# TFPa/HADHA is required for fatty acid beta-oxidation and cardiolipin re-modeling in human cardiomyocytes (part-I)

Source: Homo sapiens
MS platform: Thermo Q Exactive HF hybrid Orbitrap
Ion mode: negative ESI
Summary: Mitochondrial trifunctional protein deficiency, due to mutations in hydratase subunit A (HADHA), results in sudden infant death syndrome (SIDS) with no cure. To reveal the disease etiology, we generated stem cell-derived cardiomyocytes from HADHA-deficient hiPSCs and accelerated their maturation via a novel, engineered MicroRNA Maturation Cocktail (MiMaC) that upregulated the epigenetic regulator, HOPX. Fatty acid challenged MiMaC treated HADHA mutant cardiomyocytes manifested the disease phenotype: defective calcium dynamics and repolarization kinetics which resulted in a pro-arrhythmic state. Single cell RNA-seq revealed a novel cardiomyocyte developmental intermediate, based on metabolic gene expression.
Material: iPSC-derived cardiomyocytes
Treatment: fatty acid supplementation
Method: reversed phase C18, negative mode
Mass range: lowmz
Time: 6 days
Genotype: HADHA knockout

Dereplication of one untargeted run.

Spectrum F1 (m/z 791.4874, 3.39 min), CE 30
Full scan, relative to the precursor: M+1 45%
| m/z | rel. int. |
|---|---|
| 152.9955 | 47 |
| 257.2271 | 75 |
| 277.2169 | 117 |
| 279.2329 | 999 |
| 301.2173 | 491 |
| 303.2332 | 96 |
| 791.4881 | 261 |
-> PG 18:2_20:5, C44H73O10P, [M-H]-; phosphatidylglycerol (or its isomer BMP) by its class-specific fragments. Double-bond positions are not determined.
Fragment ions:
- 152.9955: C3H6O5P-
- 257.2271: C19H29-
- 277.2169: C18H29O2-
- 279.2329: C18H31O2-
- 301.2173: C20H29O2-
- 303.2332: C20H31O2-
- 791.4881: precursor

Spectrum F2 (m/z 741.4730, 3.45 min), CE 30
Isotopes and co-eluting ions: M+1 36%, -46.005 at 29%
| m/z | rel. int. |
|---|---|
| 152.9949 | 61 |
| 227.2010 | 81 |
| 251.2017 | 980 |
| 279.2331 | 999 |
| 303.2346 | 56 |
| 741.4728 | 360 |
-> Level 3: PG 16:2_18:2 | C40H71O10P | [M-H]-. Double-bond positions are not determined.
Fragment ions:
- 152.9949: C3H6O5P-
- 227.2010: C14H27O2-
- 251.2017: C16H27O2-
- 279.2331: C18H31O2-
- 741.4728: precursor

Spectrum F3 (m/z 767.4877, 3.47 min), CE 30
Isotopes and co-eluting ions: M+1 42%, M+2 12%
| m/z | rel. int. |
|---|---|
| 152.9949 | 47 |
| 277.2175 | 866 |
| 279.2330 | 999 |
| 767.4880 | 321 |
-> Likely formula C42H73O10P ([M-H]-, ion C42H72O10P-). Class: Glycerophospholipids. (p = 1.00).
Fragment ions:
- 152.9949: C3H6O5P-
- 277.2175: C18H29O2-
- 279.2330: C18H31O2-
- 767.4880: precursor

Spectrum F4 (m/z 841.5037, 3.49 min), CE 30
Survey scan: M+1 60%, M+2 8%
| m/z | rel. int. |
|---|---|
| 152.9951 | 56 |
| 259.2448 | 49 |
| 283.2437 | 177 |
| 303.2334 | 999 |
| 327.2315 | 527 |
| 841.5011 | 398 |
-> PG 20:4_22:6, C48H75O10P, [M-H]-; phosphatidylglycerol (or its isomer BMP) by its class-specific fragments.
Fragment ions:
- 152.9951: C3H6O5P-
- 283.2437: C21H31-
- 303.2334: C20H31O2-
- 327.2315: C15H36O5P-
- 841.5011: precursor

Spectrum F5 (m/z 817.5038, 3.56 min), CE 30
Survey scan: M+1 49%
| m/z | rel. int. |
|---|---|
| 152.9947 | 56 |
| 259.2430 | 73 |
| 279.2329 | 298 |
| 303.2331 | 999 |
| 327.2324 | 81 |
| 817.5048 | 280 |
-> Lipid: PG 20:4_20:4 (C46H75O10P, [M-H]-).
Fragment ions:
- 259.2430: C19H31-
- 279.2329: C18H31O2-
- 303.2331: C20H31O2-
- 327.2324: C22H31O2-
- 817.5048: precursor

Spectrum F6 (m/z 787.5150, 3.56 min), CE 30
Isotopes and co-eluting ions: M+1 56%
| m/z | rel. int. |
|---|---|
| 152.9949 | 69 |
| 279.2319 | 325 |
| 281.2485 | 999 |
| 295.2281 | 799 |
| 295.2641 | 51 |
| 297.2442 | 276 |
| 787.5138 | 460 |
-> Likely formula C42H77O11P ([M-H]-, ion C42H76O11P-). Class: Glycerophospholipids. (p = 1.00).
Fragment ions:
- 152.9949: C3H6O5P-
- 281.2485: C18H33O2-
- 295.2281: C18H31O3-
- 295.2641: C19H35O2-
- 297.2442: C18H33O3-
- 787.5138: precursor

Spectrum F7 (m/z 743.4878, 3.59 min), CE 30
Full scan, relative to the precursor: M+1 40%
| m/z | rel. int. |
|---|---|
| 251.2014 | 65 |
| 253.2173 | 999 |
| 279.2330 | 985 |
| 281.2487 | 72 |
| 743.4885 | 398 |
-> phosphatidylglycerol (or its isomer BMP); PG 16:1_18:2; C40H73O10P; [M-H]-. Double-bond positions are not determined.
Fragment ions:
- 251.2014: C16H27O2-
- 253.2173: C16H29O2-
- 279.2330: C18H31O2-
- 281.2487: C18H33O2-
- 743.4885: precursor

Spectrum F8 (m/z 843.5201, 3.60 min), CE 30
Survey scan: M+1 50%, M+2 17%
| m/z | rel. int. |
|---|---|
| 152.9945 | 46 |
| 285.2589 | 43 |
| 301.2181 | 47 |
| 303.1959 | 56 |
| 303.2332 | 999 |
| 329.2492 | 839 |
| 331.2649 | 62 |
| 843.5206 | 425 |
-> Fragments are those of a phosphatidylglycerol (or its isomer BMP). Mass fits PG 20:4_22:5, C48H77O10P, as [M-H]-.
Fragment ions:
- 285.2589: C21H33-
- 301.2181: C20H29O2-
- 303.1959: C19H27O3-
- 303.2332: C20H31O2-
- 329.2492: C22H33O2-
- 331.2649: C22H35O2-
- 843.5206: precursor

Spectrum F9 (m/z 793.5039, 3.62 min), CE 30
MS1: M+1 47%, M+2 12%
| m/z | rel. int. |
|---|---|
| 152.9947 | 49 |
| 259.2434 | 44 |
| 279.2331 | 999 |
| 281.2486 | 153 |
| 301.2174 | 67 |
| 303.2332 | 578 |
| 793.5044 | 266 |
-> [M-H]- of PG 18:2_20:4, C44H75O10P (rule-based lipid annotation).
Fragment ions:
- 259.2434: C19H31-
- 279.2331: C18H31O2-
- 281.2486: C18H33O2-
- 301.2174: C20H29O2-
- 303.2332: C20H31O2-
- 793.5044: precursor

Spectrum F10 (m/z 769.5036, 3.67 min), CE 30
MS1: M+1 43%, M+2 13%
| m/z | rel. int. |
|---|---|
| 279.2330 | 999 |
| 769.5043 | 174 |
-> [M-H]- of PG 18:2_18:2, C42H75O10P (rule-based lipid annotation).
Fragment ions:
- 279.2330: C18H31O2-
- 769.5043: precursor

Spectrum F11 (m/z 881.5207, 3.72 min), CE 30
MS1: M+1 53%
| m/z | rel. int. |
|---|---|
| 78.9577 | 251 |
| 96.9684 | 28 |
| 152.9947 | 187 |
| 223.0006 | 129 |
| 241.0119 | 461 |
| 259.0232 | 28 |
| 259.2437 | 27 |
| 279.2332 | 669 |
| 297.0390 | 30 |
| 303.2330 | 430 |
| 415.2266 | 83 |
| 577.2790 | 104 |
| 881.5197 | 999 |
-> phosphatidylinositol; PI 18:2_20:4; C47H79O13P; [M-H]-.
Fragment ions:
- 223.0006: C6H8O7P-
- 241.0119: C6H10O8P-
- 259.0232: C6H12O9P-
- 259.2437: C19H31-
- 279.2332: C18H31O2-
- 297.0390: C9H14O9P-
- 303.2330: C20H31O2-
- 577.2790: C27H46O11P-
- 881.5197: precursor

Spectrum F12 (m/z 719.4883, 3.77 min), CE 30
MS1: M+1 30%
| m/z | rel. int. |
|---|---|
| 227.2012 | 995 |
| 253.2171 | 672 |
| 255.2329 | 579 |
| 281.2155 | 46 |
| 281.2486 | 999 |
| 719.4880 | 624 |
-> [M-H]- of PG 32:1, C38H73O10P (rule-based lipid annotation).
Fragment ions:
- 227.2012: C14H27O2-
- 253.2171: C16H29O2-
- 255.2329: C16H31O2-
- 281.2486: C18H33O2-
- 719.4880: precursor

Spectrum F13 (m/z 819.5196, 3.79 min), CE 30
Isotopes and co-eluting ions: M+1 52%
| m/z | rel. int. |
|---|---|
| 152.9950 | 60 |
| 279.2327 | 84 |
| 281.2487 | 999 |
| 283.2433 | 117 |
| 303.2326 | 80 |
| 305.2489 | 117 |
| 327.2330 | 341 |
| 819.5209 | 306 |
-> phosphatidylglycerol (or its isomer BMP); PG 18:1_22:6; C46H77O10P; [M-H]-. Chain lengths come from the fragments; sn-positions and double-bond positions are open.
Fragment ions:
- 152.9950: C3H6O5P-
- 279.2327: C18H31O2-
- 281.2487: C18H33O2-
- 283.2433: C21H31-
- 303.2326: C20H31O2-
- 305.2489: C20H33O2-
- 327.2330: C22H31O2-
- 819.5209: precursor

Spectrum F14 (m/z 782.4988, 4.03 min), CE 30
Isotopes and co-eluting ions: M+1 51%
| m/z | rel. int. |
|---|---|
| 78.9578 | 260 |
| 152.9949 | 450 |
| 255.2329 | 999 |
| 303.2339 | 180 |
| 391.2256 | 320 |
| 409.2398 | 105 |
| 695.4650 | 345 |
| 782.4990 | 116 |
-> Lipid: PS 16:0_20:4 (C42H74NO10P, [M-H]-).
Fragment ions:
- 152.9949: C3H6O5P-
- 255.2329: C16H31O2-
- 303.2339: C20H31O2-
- 391.2256: C19H36O6P-
- 695.4650: C39H68O8P-
- 782.4990: precursor

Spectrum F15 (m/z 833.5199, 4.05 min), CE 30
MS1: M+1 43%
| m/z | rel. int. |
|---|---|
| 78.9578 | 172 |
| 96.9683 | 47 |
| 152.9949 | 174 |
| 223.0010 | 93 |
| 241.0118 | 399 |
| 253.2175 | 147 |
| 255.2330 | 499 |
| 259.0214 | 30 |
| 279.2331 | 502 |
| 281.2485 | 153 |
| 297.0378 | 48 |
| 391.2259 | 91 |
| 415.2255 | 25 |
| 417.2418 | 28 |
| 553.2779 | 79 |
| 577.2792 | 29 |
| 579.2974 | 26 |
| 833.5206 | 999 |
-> Head-group and chain ions give phosphatidylinositol: PI 16:0_18:2, C43H79O13P, [M-H]-.
Fragment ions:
- 152.9949: C3H6O5P-
- 223.0010: C6H8O7P-
- 241.0118: C6H10O8P-
- 253.2175: C16H29O2-
- 255.2330: C16H31O2-
- 279.2331: C18H31O2-
- 281.2485: C18H33O2-
- 297.0378: C9H14O9P-
- 391.2259: C19H36O6P-
- 415.2255: C21H36O6P-
- 417.2418: C21H38O6P-
- 553.2779: C25H46O11P-
- 577.2792: C27H46O11P-
- 833.5206: precursor

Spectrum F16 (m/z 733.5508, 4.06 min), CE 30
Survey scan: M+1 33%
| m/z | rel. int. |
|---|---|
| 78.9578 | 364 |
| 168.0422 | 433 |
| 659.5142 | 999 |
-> Lipid SM 32:1;O2 (C37H75N2O6P, [M+CH3COO]-); chains and positions are not fixed. (p = 1.00).
Fragment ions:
- 168.0422: C4H11NO4P-
- 659.5142: C36H72N2O6P-

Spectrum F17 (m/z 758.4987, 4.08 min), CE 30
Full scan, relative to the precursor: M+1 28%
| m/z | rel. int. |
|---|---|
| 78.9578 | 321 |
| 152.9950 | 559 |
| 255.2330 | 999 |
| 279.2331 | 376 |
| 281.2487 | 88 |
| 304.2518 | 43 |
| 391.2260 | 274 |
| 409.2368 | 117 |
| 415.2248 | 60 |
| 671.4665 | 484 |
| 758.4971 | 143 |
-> Fragments are those of a phosphatidylserine. Mass fits PS 16:0_18:2, C40H74NO10P, as [M-H]-.
Fragment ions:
- 152.9950: C3H6O5P-
- 255.2330: C16H31O2-
- 279.2331: C18H31O2-
- 281.2487: C18H33O2-
- 391.2260: C19H36O6P-
- 409.2368: C19H38O7P-
- 415.2248: C21H36O6P-
- 671.4665: C37H68O8P-
- 758.4971: precursor

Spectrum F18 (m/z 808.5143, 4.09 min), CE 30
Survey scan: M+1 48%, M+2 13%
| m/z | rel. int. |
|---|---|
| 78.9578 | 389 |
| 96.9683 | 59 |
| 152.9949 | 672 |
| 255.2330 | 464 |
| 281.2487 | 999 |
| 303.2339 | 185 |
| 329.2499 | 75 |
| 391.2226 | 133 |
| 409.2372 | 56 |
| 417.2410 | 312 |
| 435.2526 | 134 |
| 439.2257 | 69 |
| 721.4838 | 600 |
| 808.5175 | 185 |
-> PS 38:5, C44H76NO10P, [M-H]-; phosphatidylserine by its class-specific fragments.
Fragment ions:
- 152.9949: C3H6O5P-
- 255.2330: C16H31O2-
- 281.2487: C18H33O2-
- 409.2372: C19H38O7P-
- 417.2410: C21H38O6P-
- 435.2526: C21H40O7P-
- 439.2257: C23H36O6P-
- 808.5175: precursor
